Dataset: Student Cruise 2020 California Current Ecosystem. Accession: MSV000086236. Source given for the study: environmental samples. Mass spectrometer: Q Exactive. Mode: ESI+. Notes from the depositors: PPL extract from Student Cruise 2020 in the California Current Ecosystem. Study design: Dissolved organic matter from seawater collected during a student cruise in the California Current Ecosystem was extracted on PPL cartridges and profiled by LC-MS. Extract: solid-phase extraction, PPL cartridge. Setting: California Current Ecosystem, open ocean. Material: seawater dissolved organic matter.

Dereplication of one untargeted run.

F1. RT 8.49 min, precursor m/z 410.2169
95.050 = 54 C6H7O+
95.086 = 60 C7H11+
107.086 = 51 C8H11+
109.065 = 40 C7H9O+
111.044 = 50 C6H7O2+
123.081 = 49 C8H11O+
133.101 = 53 C10H13+
157.101 = 47 C12H13+
161.096 = 49 C11H13O+
165.091 = 63 C10H13O2+
173.096 = 37 C12H13O+
175.112 = 38 C12H15O+
189.091 = 48 C12H13O2+
203.107 = 55 C13H15O2+
205.086 = 55 C12H13O3+
215.143 = 43 C15H19O+
221.117 = 37
229.122 = 41 C15H17O2+
241.123 = 41
255.138 = 47
273.149 = 39 C17H21O3+
283.133 = 54 C18H19O3+
285.184 = 62
297.149 = 36 C19H21O3+
301.144 = 60 C18H21O4+
315.123 = 56 C18H19O5+ (C3H13NO2 lost)
315.160 = 84 C19H23O4+ (C2H9NO3 lost)
333.133 = 41 C18H21O6+ (C3H11NO lost)
333.171 = 57 C19H25O5+ (C2H7NO2 lost)
343.117 = 40
343.155 = 64 C20H23O5+ (CH9NO2 lost)
347.186 = 38 C20H27O5+ (CH5NO2 lost)
361.127 = 72
361.166 = 100 C20H25O6+ (CH7NO lost)
375.181 = 70 C21H27O6+ (H2O + NH3 lost)
393.191 = 66 C21H29O7+ (NH3 lost)
Annotation: C21H32NO7+; most likely C21H28O7 as [M+NH4]+. No structure assigned.

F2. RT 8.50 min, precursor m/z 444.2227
109.065 = 29 C7H9O+
173.096 = 29 C12H13O+
201.091 = 32 C13H13O2+
215.107 = 45 C14H15O2+
219.102 = 32 C13H15O3+
229.123 = 40 C15H17O2+
233.117 = 37
243.102 = 39 C15H15O3+
247.096 = 32
257.117 = 60
261.113 = 41
271.097 = 30
271.133 = 35
275.128 = 52
285.113 = 52
289.108 = 31
289.144 = 40
293.139 = 28 C16H21O5+
299.128 = 36 C18H19O4+
303.123 = 65
307.154 = 32 C17H23O5+
317.139 = 85 C18H21O5+
321.133 = 33
331.118 = 29 C18H19O6+
331.154 = 29 C19H23O5+
335.113 = 33
335.150 = 83 C18H23O6+
345.134 = 51 C19H21O6+ (C2H13NO3 lost)
349.165 = 56 C19H25O6+ (C2H9NO3 lost)
353.160 = 35 C18H25O7+ (C3H9NO2 lost)
359.147 = 28
363.144 = 71 C19H23O7+ (C2H11NO2 lost)
367.177 = 45 C19H27O7+ (C2H7NO2 lost)
377.160 = 71 C20H25O7+ (CH9NO2 lost)
395.172 = 100 C20H27O8+ (CH7NO lost)
409.186 = 38 C21H29O8+ (H2O + NH3 lost)
Annotation: C21H34NO9+; most likely C21H30O9 as [M+NH4]+. No structure assigned.

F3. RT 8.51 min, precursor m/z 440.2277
93.070 = 25 C7H9+
119.086 = 25 C9H11+
199.111 = 24 C14H15O+
215.107 = 25 C14H15O2+
225.128 = 33 C16H17O+
229.122 = 27 C15H17O2+
243.102 = 25
243.138 = 29 C16H19O2+
253.123 = 30
257.118 = 29
257.154 = 27 C17H21O2+
267.138 = 31
271.133 = 39
285.148 = 60
295.133 = 31 C19H19O3+
299.128 = 38
299.164 = 31 C19H23O3+
303.123 = 25
303.159 = 35 C18H23O4+
313.143 = 66 C19H21O4+
317.138 = 32
317.175 = 30 C19H25O4+
327.159 = 40 C20H23O4+
331.117 = 32
331.154 = 57 C19H23O5+
341.138 = 36 C20H21O5+ (C2H13NO3 lost)
345.170 = 95 C20H25O5+ (C2H9NO3 lost)
359.149 = 42 C20H23O6+ (C2H11NO2 lost)
363.143 = 24
363.180 = 42 C20H27O6+ (C2H7NO2 lost)
373.165 = 77 C21H25O6+ (CH9NO2 lost)
377.199 = 31
391.136 = 39
391.176 = 100 C21H27O7+ (CH7NO lost)
405.191 = 63 C22H29O7+ (H2O + NH3 lost)
423.206 = 48
Annotation: C22H34NO8+; most likely C22H30O8 as [M+NH4]+. No structure assigned.
